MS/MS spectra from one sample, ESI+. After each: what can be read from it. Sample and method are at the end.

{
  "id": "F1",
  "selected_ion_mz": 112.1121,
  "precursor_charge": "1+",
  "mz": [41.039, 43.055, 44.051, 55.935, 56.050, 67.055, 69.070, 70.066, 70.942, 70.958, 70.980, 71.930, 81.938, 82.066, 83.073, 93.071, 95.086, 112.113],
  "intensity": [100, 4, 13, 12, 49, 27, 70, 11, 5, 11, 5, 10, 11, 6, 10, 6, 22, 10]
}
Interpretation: C7H14N+; most likely C7H13N as [M+H]+. No structure assigned. (p = 0.90). Eluted at 7.1 min.
Fragment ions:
  41.039 = C3H5+
  43.055 = C3H7+
  56.050 = C3H6N+
  67.055 = C5H7+
  69.070 = C5H9+
  82.066 = C5H8N+
  95.086 = C7H11+
  112.113 = precursor

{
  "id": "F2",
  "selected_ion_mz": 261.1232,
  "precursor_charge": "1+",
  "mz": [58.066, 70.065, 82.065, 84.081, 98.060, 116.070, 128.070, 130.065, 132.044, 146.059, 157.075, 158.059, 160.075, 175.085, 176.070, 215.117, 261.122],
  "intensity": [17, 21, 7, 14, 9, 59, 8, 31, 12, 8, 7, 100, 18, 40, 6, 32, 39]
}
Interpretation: Composition C14H17N2O3+; not identified further. Likely class: Carboxylic acids and derivatives. (p = 0.91). Eluted at 9.1 min.
Fragment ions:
  58.066 = C3H8N+
  70.065 = C4H8N+
  82.065 = C5H8N+
  84.081 = C5H10N+
  98.060 = C5H8NO+
  116.070 = C5H10NO2+
  128.070 = C6H10NO2+
  130.065 = C9H8N+
  132.044 = C8H6NO+
  146.059 = C9H8NO+
  157.075 = C10H9N2+
  158.059 = C10H8NO+
  160.075 = C10H10NO+
  175.085 = C10H11N2O+
  176.070 = C10H10NO2+
  215.117 = C13H15N2O+
  261.122 = precursor

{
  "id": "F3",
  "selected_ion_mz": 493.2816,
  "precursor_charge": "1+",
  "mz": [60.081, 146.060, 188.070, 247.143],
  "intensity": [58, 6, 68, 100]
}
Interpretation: Composition C28H37N4O4+; not identified further. (p = 0.97). Eluted at 7.5 min.
Fragment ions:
  60.081 = C3H10N+
  146.060 = C9H8NO+
  188.070 = C11H10NO2+
  247.143 = C14H19N2O2+

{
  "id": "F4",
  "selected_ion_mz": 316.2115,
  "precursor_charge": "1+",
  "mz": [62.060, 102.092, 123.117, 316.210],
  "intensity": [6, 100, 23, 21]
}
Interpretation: C16H30NO5+; most likely C16H29NO5 as [M+H]+. No structure assigned. Likely class: Fatty Acyls. (p = 0.90). Eluted at 9.5 min.
Candidates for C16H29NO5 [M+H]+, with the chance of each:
  COC(=O)CCC(=O)OCCN1C(C)(C)CC(O)CC1(C)C 0.11
  CC1(C)CC(OC(=O)CCCC(=O)O)CC(C)(C)N1CCO (in silico) 0.03
  COC(=O)CCC(=O)OC1CC(C)(C)N(CCO)C(C)(C)C1 (in silico) 0.03
  not listed 0.83
Fragment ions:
  62.060 = C2H8NO+
  102.092 = C5H12NO+
  123.117 = C9H15+
  316.210 = precursor

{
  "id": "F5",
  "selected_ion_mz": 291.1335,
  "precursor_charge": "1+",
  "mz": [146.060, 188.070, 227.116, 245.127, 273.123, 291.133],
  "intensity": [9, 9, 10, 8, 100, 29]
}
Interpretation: C15H19N2O4+; most likely C15H18N2O4 as [M+H]+. No structure assigned. (p = 0.92). Eluted at 8.6 min.
Fragment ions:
  146.060 = C9H8NO+
  188.070 = C11H10NO2+
  227.116 = C14H15N2O+
  245.127 = C14H17N2O2+
  273.123 = C15H17N2O3+
  291.133 = precursor

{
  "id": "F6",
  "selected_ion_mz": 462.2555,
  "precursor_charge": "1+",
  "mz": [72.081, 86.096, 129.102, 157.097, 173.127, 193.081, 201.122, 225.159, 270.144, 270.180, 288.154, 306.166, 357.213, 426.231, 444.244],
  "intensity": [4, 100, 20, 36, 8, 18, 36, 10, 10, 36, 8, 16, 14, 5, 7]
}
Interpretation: C19H36N5O8+; most likely C19H35N5O8 as [M+H]+. No structure assigned. (p = 0.99). Eluted at 9.3 min.
Fragment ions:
  72.081 = C4H10N+
  86.096 = C5H12N+
  129.102 = C6H13N2O+
  157.097 = C7H13N2O2+
  193.081 = C6H13N2O5+
  201.122 = C9H17N2O3+
  225.159 = C12H21N2O2+
  270.144 = C12H20N3O4+
  270.180 = C13H24N3O3+
  288.154 = C12H22N3O5+
  306.166 = C12H24N3O6+
  357.213 = C16H29N4O5+
  444.244 = C19H34N5O7+

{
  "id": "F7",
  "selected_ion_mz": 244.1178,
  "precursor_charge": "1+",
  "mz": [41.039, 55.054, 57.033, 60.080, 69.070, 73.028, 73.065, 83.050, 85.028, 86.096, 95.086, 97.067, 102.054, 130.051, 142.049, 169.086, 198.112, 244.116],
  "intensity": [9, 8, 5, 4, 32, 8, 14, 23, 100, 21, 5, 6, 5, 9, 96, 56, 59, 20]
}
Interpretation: C11H18NO5+; most likely C11H17NO5 as [M+H]+. No structure assigned. Likely class: Carboxylic acids and derivatives. (p = 0.81). Eluted at 7.8 min.
Candidates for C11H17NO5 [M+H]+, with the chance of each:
  CC(C)CC(C(=O)O)N1CC(C(=O)O)CC1=O 0.37
  CCC(C)C(C(=O)O)N1CC(C(=O)O)CC1=O 0.05
  not listed 0.58
Fragment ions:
  41.039 = C3H5+
  55.054 = C4H7+
  57.033 = C3H5O+
  60.080 = C3H10N+
  69.070 = C5H9+
  73.028 = C3H5O2+
  73.065 = C4H9O+
  83.050 = C5H7O+
  85.028 = C4H5O2+
  86.096 = C5H12N+
  95.086 = C7H11+
  102.054 = C4H8NO2+
  142.049 = C6H8NO3+
  169.086 = C9H13O3+
  198.112 = C10H16NO3+
  244.116 = precursor

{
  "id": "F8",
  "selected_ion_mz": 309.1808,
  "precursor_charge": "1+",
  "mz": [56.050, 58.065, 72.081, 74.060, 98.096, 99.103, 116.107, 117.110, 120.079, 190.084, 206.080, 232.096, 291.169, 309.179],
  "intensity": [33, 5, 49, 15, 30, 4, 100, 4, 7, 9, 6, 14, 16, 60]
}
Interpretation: [M+H]+, C16H24N2O4, CC(=O)Nc1ccc(OCC(O)CNC(C)C)c(C(C)=O)c1, Diacetolol [level 2]. Eluted at 9.7 min.
Fragment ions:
  56.050 = C3H6N+
  58.065 = C3H8N+
  72.081 = C4H10N+ (piece *CNC(C)C)
  74.060 = C3H8NO+
  98.096 = C6H12N+
  116.107 = C6H14NO+ (piece *CC(O)CNC(C)C)
  232.096 = C13H14NO3+
  291.169 = C16H23N2O3+
  309.179 = precursor

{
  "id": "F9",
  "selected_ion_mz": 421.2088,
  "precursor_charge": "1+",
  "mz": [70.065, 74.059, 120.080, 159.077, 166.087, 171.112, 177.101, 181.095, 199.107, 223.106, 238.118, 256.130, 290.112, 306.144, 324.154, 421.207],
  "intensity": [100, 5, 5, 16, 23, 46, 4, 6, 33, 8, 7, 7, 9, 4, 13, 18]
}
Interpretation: C20H29N4O6+; most likely C20H28N4O6 as [M+H]+. No structure assigned. Likely class: Polypeptides. (p = 0.98). Eluted at 9.8 min.
Candidates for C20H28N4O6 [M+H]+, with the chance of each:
  CC(O)C(NC(=O)C1CCCN1)C(=O)NCC(=O)NC(Cc1ccccc1)C(=O)O (in silico) 0.22
  not listed 0.78
Fragment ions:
  70.065 = C4H8N+
  74.059 = C3H8NO+
  120.080 = C8H10N+
  159.077 = C6H11N2O3+
  171.112 = C8H15N2O2+
  177.101 = C10H13N2O+
  199.107 = C9H15N2O3+
  238.118 = C11H16N3O3+
  290.112 = C14H16N3O4+
  306.144 = C15H20N3O4+
  324.154 = C15H22N3O5+
  421.207 = precursor

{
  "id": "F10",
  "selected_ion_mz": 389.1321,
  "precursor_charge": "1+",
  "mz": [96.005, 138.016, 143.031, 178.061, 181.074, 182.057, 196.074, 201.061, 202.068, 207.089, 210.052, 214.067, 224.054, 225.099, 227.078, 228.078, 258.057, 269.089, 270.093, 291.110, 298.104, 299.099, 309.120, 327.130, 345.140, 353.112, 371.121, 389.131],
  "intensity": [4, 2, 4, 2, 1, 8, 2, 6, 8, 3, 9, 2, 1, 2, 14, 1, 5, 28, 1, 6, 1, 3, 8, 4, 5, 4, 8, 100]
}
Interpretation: C17H22N2NaO7+; most likely C17H22N2O7 as [M+Na]+. No structure assigned. (p = 0.99). Eluted at 6.6 min.
Candidates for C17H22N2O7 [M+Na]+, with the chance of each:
  O=CC(NC(Cc1c[nH]c2ccccc12)C(=O)O)C(O)C(O)C(O)CO (in silico) 0.12
  O=C(O)C(CC1=C2C=CC=CC2N=C1)NCC1(O)OCC(O)C(O)C1O 0.10
  O=C(O)C(Cc1c[nH]c2ccccc12)NCC(=O)C(O)C(O)C(O)CO 0.03
  not listed 0.75
Fragment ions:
  96.005 = C2H3NNaO2+
  138.016 = C4H5NNaO3+
  143.031 = C4H8NaO4+
  181.074 = C10H10N2Na+
  182.057 = C10H9NNaO+
  196.074 = C11H11NNaO+
  202.068 = C6H13NNaO5+
  207.089 = C12H12N2Na+
  210.052 = C11H9NNaO2+
  224.054 = C10H10NO5+
  225.099 = C12H14N2NaO+
  227.078 = C11H12N2NaO2+
  258.057 = C8H13NNaO7+
  269.089 = C13H14N2NaO3+
  298.104 = C15H17NNaO4+
  299.099 = C14H16N2NaO4+
  309.120 = C16H18N2NaO3+
  327.130 = C16H20N2NaO4+
  345.140 = C16H22N2NaO5+
  371.121 = C17H20N2NaO6+
  389.131 = precursor

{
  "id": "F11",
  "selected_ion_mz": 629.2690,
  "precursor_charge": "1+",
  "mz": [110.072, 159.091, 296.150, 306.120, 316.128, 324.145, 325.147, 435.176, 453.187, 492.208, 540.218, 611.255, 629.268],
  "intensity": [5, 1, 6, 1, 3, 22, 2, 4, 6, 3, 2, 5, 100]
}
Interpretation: C28H37N8O9+; most likely C28H36N8O9 as [M+H]+. No structure assigned. Likely class: Polypeptides. (p = 0.99). Eluted at 6.9 min.
Candidates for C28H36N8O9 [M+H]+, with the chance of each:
  CC(NC(=O)C(CO)NC(=O)C(CCC(=O)O)NC(=O)C(Cc1c[nH]c2ccccc12)NC(=O)C(N)Cc1cnc[nH]1)C(=O)O (in silico) 0.22
  not listed 0.78
Fragment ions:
  110.072 = C5H8N3+
  159.091 = C10H11N2+
  306.120 = C13H16N5O4+
  492.208 = C22H30N5O8+
  540.218 = C25H30N7O7+
  611.255 = C28H35N8O8+
  629.268 = precursor

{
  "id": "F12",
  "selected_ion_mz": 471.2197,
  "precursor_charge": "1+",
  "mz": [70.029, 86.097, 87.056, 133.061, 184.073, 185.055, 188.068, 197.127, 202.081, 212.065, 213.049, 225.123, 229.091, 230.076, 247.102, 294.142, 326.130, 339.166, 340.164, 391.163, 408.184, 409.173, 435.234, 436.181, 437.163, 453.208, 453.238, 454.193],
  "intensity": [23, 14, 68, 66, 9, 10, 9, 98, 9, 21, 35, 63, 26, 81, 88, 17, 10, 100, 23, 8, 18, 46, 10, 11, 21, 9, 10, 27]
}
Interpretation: Composition C19H31N6O8+; not identified further. Likely class: Polypeptides. (p = 0.99). Eluted at 8.0 min.
Fragment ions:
  70.029 = C3H4NO+
  86.097 = C5H12N+
  87.056 = C3H7N2O+
  133.061 = C4H9N2O3+
  185.055 = C7H9N2O4+
  197.127 = C8H15N5O+•
  202.081 = C7H12N3O4+
  212.065 = C6H8N6O3+•
  213.049 = C6H7N5O4+•
  225.123 = C11H17N2O3+
  229.091 = C7H17O8+
  230.076 = C8H12N3O5+
  247.102 = C8H15N4O5+
  326.130 = C9H20N5O8+
  339.166 = C15H23N4O5+
  340.164 = C17H20N6O2+•
  436.181 = C19H26N5O7+
  453.208 = C19H29N6O7+
  454.193 = C19H28N5O8+

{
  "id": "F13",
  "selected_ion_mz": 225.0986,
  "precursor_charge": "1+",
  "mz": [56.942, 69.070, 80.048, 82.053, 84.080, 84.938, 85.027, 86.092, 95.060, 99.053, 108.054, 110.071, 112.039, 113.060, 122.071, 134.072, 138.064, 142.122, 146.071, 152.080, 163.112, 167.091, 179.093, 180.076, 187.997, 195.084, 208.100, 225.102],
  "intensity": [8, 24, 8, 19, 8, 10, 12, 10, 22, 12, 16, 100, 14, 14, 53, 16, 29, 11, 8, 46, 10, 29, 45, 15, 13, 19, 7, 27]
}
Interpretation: Composition C9H13N4O3+; not identified further. Likely class: Carboxylic acids and derivatives. (p = 0.96). Eluted at 9.2 min.
Candidates, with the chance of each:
  Ser-His, NC(CO)C(=O)NC(Cc1cnc[nH]1)C(=O)O as [M+H-H2O]+ 0.30
  C=C(NC(=O)C(N)Cc1cnc[nH]1)C(=O)O as [M+H]+ (in silico) 0.03
  not listed 0.67
Fragment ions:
  69.070 = C5H9+
  84.080 = C5H10N+
  95.060 = C5H7N2+
  108.054 = C5H6N3+
  110.071 = C5H8N3+
  112.039 = C5H6NO2+
  113.060 = C6H9O2+
  122.071 = C6H8N3+
  146.071 = C8H8N3+
  179.093 = C8H11N4O+
  180.076 = C8H10N3O2+

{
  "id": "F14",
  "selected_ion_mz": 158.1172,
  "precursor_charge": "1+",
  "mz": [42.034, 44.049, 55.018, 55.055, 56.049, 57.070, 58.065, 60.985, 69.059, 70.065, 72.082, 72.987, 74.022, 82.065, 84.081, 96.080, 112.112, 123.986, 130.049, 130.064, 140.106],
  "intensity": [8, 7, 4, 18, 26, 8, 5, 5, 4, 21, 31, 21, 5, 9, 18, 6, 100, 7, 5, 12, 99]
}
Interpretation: C8H16NO2+; most likely C8H15NO2 as [M+H]+. No structure assigned. (p = 0.94). Eluted at 8.3 min.
Fragment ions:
  42.034 = C2H4N+
  44.049 = C2H6N+
  55.018 = C3H3O+
  55.055 = C4H7+
  56.049 = C3H6N+
  57.070 = C4H9+
  58.065 = C3H8N+
  70.065 = C4H8N+
  82.065 = C5H8N+
  84.081 = C5H10N+
  96.080 = C6H10N+
  112.112 = C7H14N+
  140.106 = C8H14NO+

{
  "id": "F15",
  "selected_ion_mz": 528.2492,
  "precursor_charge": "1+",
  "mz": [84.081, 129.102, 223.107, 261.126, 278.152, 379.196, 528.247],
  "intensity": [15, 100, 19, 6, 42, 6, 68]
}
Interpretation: C23H38N5O7S+; most likely C23H37N5O7S as [M+H]+. No structure assigned. Likely class: Polypeptides. (p = 1.00). Eluted at 7.3 min.
Candidates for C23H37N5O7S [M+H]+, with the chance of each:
  CSCCC(NC(=O)C(CCCCN)NC(=O)C(Cc1ccc(O)cc1)NC(=O)C(N)CO)C(=O)O (in silico) 0.17
  not listed 0.83
Fragment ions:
  84.081 = C5H10N+
  129.102 = C6H13N2O+
  223.107 = C11H15N2O3+
  528.247 = precursor

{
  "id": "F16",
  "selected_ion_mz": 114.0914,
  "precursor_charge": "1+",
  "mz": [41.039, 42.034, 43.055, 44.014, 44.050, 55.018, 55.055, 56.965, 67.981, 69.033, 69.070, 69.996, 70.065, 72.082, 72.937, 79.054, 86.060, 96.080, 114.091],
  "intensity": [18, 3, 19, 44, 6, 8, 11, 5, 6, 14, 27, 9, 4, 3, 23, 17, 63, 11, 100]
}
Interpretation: Composition C6H12NO+; not identified further. (p = 1.00). Eluted at 7.9 min.
Fragment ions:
  41.039 = C3H5+
  42.034 = C2H4N+
  43.055 = C3H7+
  44.014 = CH2NO+
  44.050 = C2H6N+
  55.018 = C3H3O+
  55.055 = C4H7+
  69.033 = C4H5O+
  69.070 = C5H9+
  70.065 = C4H8N+
  72.082 = C4H10N+
  79.054 = C6H7+
  86.060 = C4H8NO+
  96.080 = C6H10N+
  114.091 = precursor

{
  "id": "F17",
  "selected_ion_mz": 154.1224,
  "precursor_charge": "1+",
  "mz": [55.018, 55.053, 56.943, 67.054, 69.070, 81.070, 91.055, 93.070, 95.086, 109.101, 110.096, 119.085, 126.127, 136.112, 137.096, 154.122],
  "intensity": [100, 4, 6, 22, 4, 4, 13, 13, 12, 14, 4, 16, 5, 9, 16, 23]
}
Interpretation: Composition C9H16NO+; not identified further. Likely class: Carboxylic acids and derivatives. (p = 1.00). Eluted at 7.3 min.
Fragment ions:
  55.018 = C3H3O+
  55.053 = C4H7+
  67.054 = C5H7+
  69.070 = C5H9+
  81.070 = C6H9+
  91.055 = C7H7+
  93.070 = C7H9+
  95.086 = C7H11+
  109.101 = C8H13+
  110.096 = C7H12N+
  119.085 = C9H11+
  126.127 = C8H16N+
  136.112 = C9H14N+
  137.096 = C9H13O+
  154.122 = precursor

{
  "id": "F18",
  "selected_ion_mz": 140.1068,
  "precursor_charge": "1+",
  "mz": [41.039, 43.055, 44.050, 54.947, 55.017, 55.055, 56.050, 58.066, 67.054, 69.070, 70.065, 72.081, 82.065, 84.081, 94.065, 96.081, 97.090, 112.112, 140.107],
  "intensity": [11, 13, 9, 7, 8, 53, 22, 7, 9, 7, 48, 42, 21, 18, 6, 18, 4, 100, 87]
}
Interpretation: Composition C8H14NO+; not identified further. (p = 0.97) Co-elutes with F14, which gives this ion as a fragment: possibly formed in the source. Eluted at 8.2 min.
Fragment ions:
  41.039 = C3H5+
  44.050 = C2H6N+
  55.017 = C3H3O+
  55.055 = C4H7+
  56.050 = C3H6N+
  58.066 = C3H8N+
  67.054 = C5H7+
  69.070 = C5H9+
  70.065 = C4H8N+
  72.081 = C4H10N+
  82.065 = C5H8N+
  84.081 = C5H10N+
  94.065 = C6H8N+
  96.081 = C6H10N+
  112.112 = C7H14N+
  140.107 = precursor

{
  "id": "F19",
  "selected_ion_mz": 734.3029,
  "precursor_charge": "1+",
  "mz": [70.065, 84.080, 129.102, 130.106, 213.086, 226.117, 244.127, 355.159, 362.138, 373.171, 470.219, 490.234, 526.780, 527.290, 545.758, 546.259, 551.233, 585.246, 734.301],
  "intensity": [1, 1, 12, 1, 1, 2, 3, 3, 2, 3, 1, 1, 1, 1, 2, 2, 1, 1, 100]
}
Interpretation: C29H48N7O13S+; most likely C29H47N7O13S as [M+H]+. No structure assigned. (p = 0.93). Eluted at 9.0 min.
Fragment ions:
  70.065 = C4H8N+
  84.080 = C5H10N+
  129.102 = C6H13N2O+
  213.086 = C9H13N2O4+
  226.117 = C10H16N3O3+
  734.301 = precursor

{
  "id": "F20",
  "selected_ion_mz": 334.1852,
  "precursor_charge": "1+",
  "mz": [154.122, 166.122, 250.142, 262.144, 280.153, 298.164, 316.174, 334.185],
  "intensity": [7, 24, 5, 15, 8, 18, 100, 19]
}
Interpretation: C15H28NO7+; most likely C15H27NO7 as [M+H]+. No structure assigned. (p = 0.91). Eluted at 8.1 min.
Fragment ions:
  154.122 = C9H16NO+
  166.122 = C10H16NO+
  250.142 = C14H20NO3+
  262.144 = C15H20NO3+
  280.153 = C15H22NO4+
  298.164 = C15H24NO5+
  316.174 = C15H26NO6+
  334.185 = precursor

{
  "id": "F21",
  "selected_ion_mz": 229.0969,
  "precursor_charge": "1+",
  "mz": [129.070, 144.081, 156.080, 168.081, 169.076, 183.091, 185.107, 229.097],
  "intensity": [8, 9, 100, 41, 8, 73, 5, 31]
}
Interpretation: Composition C13H13N2O2+; not identified further. (p = 1.00). Eluted at 6.6 min.
Fragment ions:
  129.070 = C10H9+
  144.081 = C10H10N+
  156.080 = C11H10N+
  168.081 = C12H10N+
  169.076 = C11H9N2+
  183.091 = C12H11N2+
  185.107 = C12H13N2+
  229.097 = precursor

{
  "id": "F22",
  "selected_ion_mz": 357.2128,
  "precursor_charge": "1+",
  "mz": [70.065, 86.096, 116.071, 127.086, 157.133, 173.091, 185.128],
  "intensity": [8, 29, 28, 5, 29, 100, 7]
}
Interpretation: C16H29N4O5+; most likely C16H28N4O5 as [M+H]+. No structure assigned. Likely class: Polypeptides. (p = 0.99). Eluted at 9.3 min.
Candidates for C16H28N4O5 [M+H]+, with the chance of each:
  CC(C)CC(NC(=O)C(C)N)C(=O)NCC(=O)N1CCCC1C(=O)O (in silico) 0.10
  not listed 0.90
Fragment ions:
  70.065 = C4H8N+
  86.096 = C5H12N+
  116.071 = C5H10NO2+
  127.086 = C6H11N2O+
  157.133 = C8H17N2O+
  173.091 = C7H13N2O3+
  185.128 = C9H17N2O2+

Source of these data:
Species: Homo sapiens
MS platform: 6545 Q-TOF LC/MS
Title: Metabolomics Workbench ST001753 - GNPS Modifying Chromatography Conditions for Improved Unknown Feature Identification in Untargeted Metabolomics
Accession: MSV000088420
